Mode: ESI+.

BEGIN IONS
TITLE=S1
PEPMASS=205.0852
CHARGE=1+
57.0705 11 C4H9+
85.0288 10 C4H5O2+
87.0444 15 C4H7O2+
113.9640 7
125.0599 7 C7H9O2+
141.9582 14
149.0230 100 C8H5O3+
150.0269 6
159.9689 5
163.9401 8
171.0655 6
176.9731 9
186.9575 24
187.9172 7
END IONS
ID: The ion is C12H13O3+. Elutes at 133 s.
Structure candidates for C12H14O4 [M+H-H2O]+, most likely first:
Diethyl phthalate, CCOC(=O)c1ccccc1C(=O)OCC, p=10%
Monobutyl phthalate, CCCCOC(=O)c1ccccc1C(=O)O, p=10%
none of these, p=80%

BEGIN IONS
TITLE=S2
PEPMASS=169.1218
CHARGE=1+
69.0704 100 C5H9+
83.0858 31 C6H11+
93.0701 56 C7H9+
95.0858 37 C7H11+
97.0650 53 C6H9O+
107.0856 58 C8H11+
109.1010 35 C8H13+
111.0440 25 C6H7O2+
111.0803 31 C7H11O+
125.0959 60 C8H13O+
130.9663 34
135.1164 55
153.0905 50 C9H13O2+
153.1268 42
END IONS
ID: Ion C10H17O2+, likely [M+H]+ of C10H16O2; structure open. Elutes at 146 s.

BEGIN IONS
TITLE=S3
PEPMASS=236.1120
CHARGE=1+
87.0443 7 C4H7O2+
87.8769 7
99.0442 7 C5H7O2+
101.0601 28 C5H9O2+
113.9638 8
154.9410 15
155.0702 10 C8H11O3+
159.0645 100 C7H11O4+
172.9527 11
178.9602 7
179.1064 14
181.0848 7
183.0651 35 C9H11O4+
218.1105 9
END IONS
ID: The ion is C9H18NO6+. Elutes at 151 s.
Structure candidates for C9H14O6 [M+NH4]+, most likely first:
triacetin, CC(=O)OCC(COC(C)=O)OC(C)=O, p=39%
3,3-diacetyloxypropyl acetate, CC(=O)OCCC(OC(C)=O)OC(C)=O, p=3%
none of these, p=58%

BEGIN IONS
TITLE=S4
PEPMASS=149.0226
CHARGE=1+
59.0498 5
65.0390 2 C5H5+
73.0652 10
84.0445 1
84.9598 1
87.0443 1
93.0335 2 C6H5O+
105.0332 1 C7H5O+
111.0435 1
121.0283 14 C7H5O2+
130.9657 1
131.9293 1
149.0228 100 precursor
END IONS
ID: The ion is C8H5O3+. Elutes at 156 s.

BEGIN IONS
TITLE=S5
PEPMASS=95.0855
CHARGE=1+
56.9655 6
59.0057 6
65.0393 6 C5H5+
67.0549 72 C5H7+
68.0500 7
93.0704 7
95.0857 100 precursor
END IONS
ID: The ion is C7H11+. Possibly formed in the source. Elutes at 160 s.

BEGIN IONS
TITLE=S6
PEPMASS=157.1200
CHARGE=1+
69.0703 100 C5H9+
78.9975 36
81.0703 37 C6H9+
93.0700 63 C7H9+
95.0857 35 C7H11+
97.0285 39
97.0649 66 C6H9O+
106.9920 84
111.0805 48 C7H11O+
111.9683 95
121.1012 42 C9H13+
125.0018 35
139.0747 45
139.1111 63 C9H15O+
END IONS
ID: The ion is C9H17O2+. Elutes at 171 s.

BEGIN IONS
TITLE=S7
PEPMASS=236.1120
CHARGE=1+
101.0598 30 C5H9O2+
109.1008 10 C8H13+
113.0599 14 C6H9O2+
113.9638 9
133.0069 8
137.0594 11 C8H9O2+
154.9421 17
155.0701 16 C8H11O3+
159.0647 100 C7H11O4+
179.1060 12
183.0644 14 C9H11O4+
191.0595 13
214.1327 9
217.1954 11
END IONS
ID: The ion is C9H18NO6+. Elutes at 173 s.
Structure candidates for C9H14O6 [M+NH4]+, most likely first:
triacetin, CC(=O)OCC(COC(C)=O)OC(C)=O, p=29%
none of these, p=71%

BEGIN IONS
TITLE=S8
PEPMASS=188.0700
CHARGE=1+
67.0549 5 C5H7+
81.0702 12
84.9600 28
107.0854 11
109.1012 11
111.0808 5
113.9636 33
118.0652 12 C8H8N+
144.0807 15 C10H10N+
146.0596 100 C9H8NO+
146.9963 14
153.0909 13
170.9137 6
188.0697 31 precursor
END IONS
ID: The ion is C11H10NO2+. Elutes at 195 s.

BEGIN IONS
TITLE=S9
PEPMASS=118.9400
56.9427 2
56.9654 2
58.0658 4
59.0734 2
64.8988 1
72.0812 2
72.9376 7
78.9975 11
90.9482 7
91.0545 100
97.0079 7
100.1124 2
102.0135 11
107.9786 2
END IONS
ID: Unassigned. Elutes at 204 s.

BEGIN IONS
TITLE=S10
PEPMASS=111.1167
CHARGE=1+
55.0183 11
55.0548 28 C4H7+
56.9654 30
67.0546 6 C5H7+
69.0339 4
69.0703 100 C5H9+
70.0131 5
79.0181 26
83.0493 12
83.0857 4 C6H11+
88.0046 5
88.0234 6
91.0546 12
93.0700 25
END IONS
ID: The ion is C8H15+. Elutes at 211 s.

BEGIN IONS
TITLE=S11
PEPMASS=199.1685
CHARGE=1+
55.0548 6 C4H7+
67.0546 4 C5H7+
69.0704 100 C5H9+
70.0737 2
74.0969 17
81.0704 5 C6H9+
83.0858 7 C6H11+
93.0700 5 C7H9+
95.0858 2
96.9613 5
111.1168 48 C8H15+
114.9720 4
121.1012 4
128.9507 5
END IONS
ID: The ion is C12H23O2+. Elutes at 219 s.

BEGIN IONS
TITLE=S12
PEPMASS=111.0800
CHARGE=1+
55.0185 5 C3H3O+
55.0549 29 C4H7+
56.9655 50
67.0546 14 C5H7+
69.0704 100 C5H9+
70.0131 12
79.0183 38
83.0496 20 C5H7O+
88.0047 12
88.0234 13
91.0545 14
93.0702 26 C7H9+
95.0494 6 C6H7O+
111.0805 85 precursor
END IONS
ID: The ion is C7H11O+. Elutes at 232 s.

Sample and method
The study covers: Bacteria, Fungi
MS platform: Q Exactive Plus
Material: building material coupon swab
Setting: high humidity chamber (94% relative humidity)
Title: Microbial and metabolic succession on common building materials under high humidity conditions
